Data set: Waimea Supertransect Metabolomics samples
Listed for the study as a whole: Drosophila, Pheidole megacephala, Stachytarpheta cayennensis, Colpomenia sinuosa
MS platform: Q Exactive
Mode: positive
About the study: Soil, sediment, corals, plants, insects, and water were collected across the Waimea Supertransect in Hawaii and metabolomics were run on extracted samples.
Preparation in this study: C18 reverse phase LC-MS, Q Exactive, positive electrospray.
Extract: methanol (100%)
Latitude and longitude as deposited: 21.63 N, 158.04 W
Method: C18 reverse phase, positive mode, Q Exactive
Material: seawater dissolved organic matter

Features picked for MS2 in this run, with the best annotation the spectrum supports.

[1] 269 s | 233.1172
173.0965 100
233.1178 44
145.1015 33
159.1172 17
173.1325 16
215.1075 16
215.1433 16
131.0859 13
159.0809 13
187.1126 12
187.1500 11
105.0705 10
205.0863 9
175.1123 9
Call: Composition C14H17O3+; not identified further.
Fragment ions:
- 233.1178 C14H17O3+ precursor
- 215.1075 C14H15O2+ (loss of H2O)
- 205.0863 C12H13O3+ (loss of C2H4)
- 187.1126 C13H15O+ (loss of CH2O2)
- 175.1123 C12H15O+ (loss of C2H2O2)
- 173.0965 C12H13O+ (loss of C2H4O2)
- 159.1172 C12H15+ (loss of C2H2O3)
- 159.0809 C11H11O+ (loss of C3H6O2)
- 145.1015 C11H13+ (loss of C3H4O3)
- 131.0859 C10H11+
- 105.0705 C8H9+

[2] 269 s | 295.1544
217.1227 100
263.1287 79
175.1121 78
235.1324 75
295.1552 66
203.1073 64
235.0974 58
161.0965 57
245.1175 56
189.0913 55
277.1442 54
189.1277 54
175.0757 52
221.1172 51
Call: Composition C16H23O5+; not identified further.
Fragment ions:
- 295.1552 C16H23O5+ precursor
- 277.1442 C16H21O4+ (loss of H2O)
- 263.1287 C15H19O4+ (loss of CH4O)
- 245.1175 C15H17O3+ (loss of CH6O2)
- 235.0974 C13H15O4+ (loss of C3H8O)
- 221.1172 C13H17O3+ (loss of C3H6O2)
- 217.1227 C14H17O2+ (loss of C2H6O3)
- 203.1073 C13H15O2+ (loss of C3H8O3)
- 189.1277 C13H17O+
- 189.0913 C12H13O2+
- 175.1121 C12H15O+
- 175.0757 C11H11O2+
- 161.0965 C11H13O+

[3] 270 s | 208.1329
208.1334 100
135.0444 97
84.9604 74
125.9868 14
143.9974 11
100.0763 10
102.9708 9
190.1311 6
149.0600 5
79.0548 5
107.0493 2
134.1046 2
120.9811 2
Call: Composition C12H18NO2+; not identified further. Likely class: Benzene and substituted derivatives.
Fragment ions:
- 208.1334 C12H18NO2+ precursor
- 149.0600 C9H9O2+ (loss of C3H9N)
- 135.0444 C8H7O2+ (loss of C4H11N)
- 100.0763 C5H10NO+
- 79.0548 C6H7+

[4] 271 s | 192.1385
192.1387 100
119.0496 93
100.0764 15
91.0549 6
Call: Best structure, with high confidence: DEET, CCN(CC)C(=O)c1cccc(C)c1 (C12H17NO, [M+H]+). Likely class: Benzene and substituted derivatives.
Fragment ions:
- 192.1387 C12H18NO+ precursor
- 119.0496 C8H7O+ (loss of C4H11N)
- 100.0764 C5H10NO+ (loss of C7H8)
- 91.0549 C7H7+
Ranked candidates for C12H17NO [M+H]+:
- DEET, CCN(CC)C(=O)c1cccc(C)c1: 0.94
- other: 0.06

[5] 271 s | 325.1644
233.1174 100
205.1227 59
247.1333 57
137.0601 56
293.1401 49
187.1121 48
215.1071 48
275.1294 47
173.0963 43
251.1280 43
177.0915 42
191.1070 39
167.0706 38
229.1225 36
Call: C17H25O6+; most likely C17H24O6 as [M+H]+. No structure assigned.
Fragment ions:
- 293.1401 C16H21O5+ (loss of CH4O)
- 275.1294 C16H19O4+ (loss of CH6O2)
- 251.1280 C14H19O4+ (loss of C3H6O2)
- 247.1333 C15H19O3+ (loss of C2H6O3)
- 233.1174 C14H17O3+ (loss of C3H8O3)
- 229.1225 C15H17O2+ (loss of C2H8O4)
- 215.1071 C14H15O2+
- 205.1227 C13H17O2+
- 191.1070 C12H15O2+
- 187.1121 C13H15O+
- 177.0915 C11H13O2+
- 173.0963 C12H13O+
- 167.0706 C9H11O3+
- 137.0601 C8H9O2+

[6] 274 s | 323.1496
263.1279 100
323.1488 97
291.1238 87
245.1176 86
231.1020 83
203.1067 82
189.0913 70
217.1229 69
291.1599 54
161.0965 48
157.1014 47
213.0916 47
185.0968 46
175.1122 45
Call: Composition C17H23O6+; not identified further.
Fragment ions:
- 323.1488 C17H23O6+ precursor
- 291.1238 C16H19O5+ (loss of CH4O)
- 263.1279 C15H19O4+ (loss of C2H4O2)
- 245.1176 C15H17O3+ (loss of C2H6O3)
- 231.1020 C14H15O3+ (loss of C3H8O3)
- 217.1229 C14H17O2+
- 213.0916 C14H13O2+
- 203.1067 C13H15O2+
- 189.0913 C12H13O2+
- 185.0968 C13H13O+
- 175.1122 C12H15O+
- 161.0965 C11H13O+
- 157.1014 C12H13+

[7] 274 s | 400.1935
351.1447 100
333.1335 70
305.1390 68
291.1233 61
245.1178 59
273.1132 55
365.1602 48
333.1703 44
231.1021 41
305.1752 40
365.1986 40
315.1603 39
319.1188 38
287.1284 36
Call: Composition C17H31NNaO8+; not identified further. This ion alone may not settle the call.
Fragment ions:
- 305.1752 C16H26NaO4+ (loss of CH5NO4)
- 305.1390 C17H21O5+ (loss of H10NNaO3)
- 291.1233 C16H19O5+
- 273.1132 C16H17O4+
- 245.1178 C15H17O3+
- 231.1021 C14H15O3+

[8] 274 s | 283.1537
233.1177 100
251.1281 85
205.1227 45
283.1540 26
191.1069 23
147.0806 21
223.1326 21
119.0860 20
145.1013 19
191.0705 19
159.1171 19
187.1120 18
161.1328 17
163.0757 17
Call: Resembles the [M+H]+ spectrum of a known compound (COC(=O)C1=CC(O)C23OOC1CC2(C)CCC3C(C)C, m/z 297.1697); the precursor differs by -CH2. (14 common, 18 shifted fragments) Formula C15H22O5, [M+H]+. Treat the relationship as a lead only.
Fragment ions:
- 283.1540 C15H23O5+ precursor
- 251.1281 C14H19O4+ (loss of CH4O)
- 233.1177 C14H17O3+ (loss of CH6O2)
- 205.1227 C13H17O2+ (loss of C2H6O3)
- 191.1069 C12H15O2+ (loss of C3H8O3)
- 187.1120 C13H15O+ (loss of C2H8O4)
- 163.0757 C10H11O2+
- 161.1328 C12H17+
- 159.1171 C12H15+
- 147.0806 C10H11O+
- 145.1013 C11H13+
- 119.0860 C9H11+

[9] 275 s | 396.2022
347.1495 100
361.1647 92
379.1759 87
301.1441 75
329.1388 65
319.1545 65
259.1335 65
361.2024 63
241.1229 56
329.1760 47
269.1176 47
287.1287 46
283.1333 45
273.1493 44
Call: C20H30NO7+; most likely C20H26O7 as [M+NH4]+. No structure assigned.
Fragment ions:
- 379.1759 C20H27O7+ (loss of NH3)
- 361.1647 C20H25O6+ (loss of H2O + NH3)
- 347.1495 C19H23O6+ (loss of CH7NO)
- 329.1388 C19H21O5+ (loss of CH9NO2)
- 319.1545 C18H23O5+ (loss of C2H7NO2)
- 301.1441 C18H21O4+ (loss of C2H9NO3)
- 287.1287 C17H19O4+
- 283.1333 C18H19O3+
- 273.1493 C17H21O3+
- 269.1176 C17H17O3+
- 259.1335 C16H19O3+

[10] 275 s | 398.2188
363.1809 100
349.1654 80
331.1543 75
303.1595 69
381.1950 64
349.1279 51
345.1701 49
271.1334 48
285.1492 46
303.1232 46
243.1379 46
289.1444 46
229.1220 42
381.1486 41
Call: C20H32NO7+; most likely C20H28O7 as [M+NH4]+. No structure assigned.
Fragment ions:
- 363.1809 C20H27O6+ (loss of H2O + NH3)
- 349.1654 C19H25O6+ (loss of CH7NO)
- 345.1701 C20H25O5+ (loss of 2 H2O + NH3)
- 331.1543 C19H23O5+ (loss of CH9NO2)
- 303.1595 C18H23O4+ (loss of C2H9NO3)
- 303.1232 C17H19O5+ (loss of C3H13NO2)
- 289.1444 C17H21O4+
- 285.1492 C18H21O3+
- 271.1334 C17H19O3+

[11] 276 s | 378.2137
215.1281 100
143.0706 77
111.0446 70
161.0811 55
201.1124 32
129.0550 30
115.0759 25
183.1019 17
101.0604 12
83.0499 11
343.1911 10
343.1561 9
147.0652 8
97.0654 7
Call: C17H32NO8+; most likely C17H28O8 as [M+NH4]+. No structure assigned. Likely class: Carboxylic acids and derivatives.
Fragment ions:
- 215.1281 C11H19O4+
- 201.1124 C10H17O4+
- 183.1019 C10H15O3+
- 161.0811 C7H13O4+
- 147.0652 C6H11O4+
- 143.0706 C7H11O3+
- 129.0550 C6H9O3+
- 115.0759 C6H11O2+
- 111.0446 C6H7O2+
- 101.0604 C5H9O2+
- 97.0654 C6H9O+
- 83.0499 C5H7O+
Ranked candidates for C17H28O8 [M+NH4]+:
- COC(=O)CCCCC(=O)OCCCCOC(=O)CCCCC(=O)O (in silico): 0.07
- O=C(O)CCCCCC(=O)OCCCCOC(=O)CCCCC(=O)O (in silico): 0.04
- other: 0.89

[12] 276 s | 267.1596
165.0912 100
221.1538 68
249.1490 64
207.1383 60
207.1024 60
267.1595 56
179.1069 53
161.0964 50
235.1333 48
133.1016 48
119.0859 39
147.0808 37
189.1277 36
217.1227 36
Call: Composition C15H23O4+; not identified further.
Fragment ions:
- 267.1595 C15H23O4+ precursor
- 249.1490 C15H21O3+ (loss of H2O)
- 235.1333 C14H19O3+ (loss of CH4O)
- 221.1538 C14H21O2+ (loss of CH2O2)
- 217.1227 C14H17O2+ (loss of CH6O2)
- 207.1383 C13H19O2+ (loss of C2H4O2)
- 207.1024 C12H15O3+ (loss of C3H8O)
- 189.1277 C13H17O+ (loss of C2H6O3)
- 179.1069 C11H15O2+ (loss of C4H8O2)
- 165.0912 C10H13O2+
- 161.0964 C11H13O+
- 147.0808 C10H11O+
- 133.1016 C10H13+
- 119.0859 C9H11+
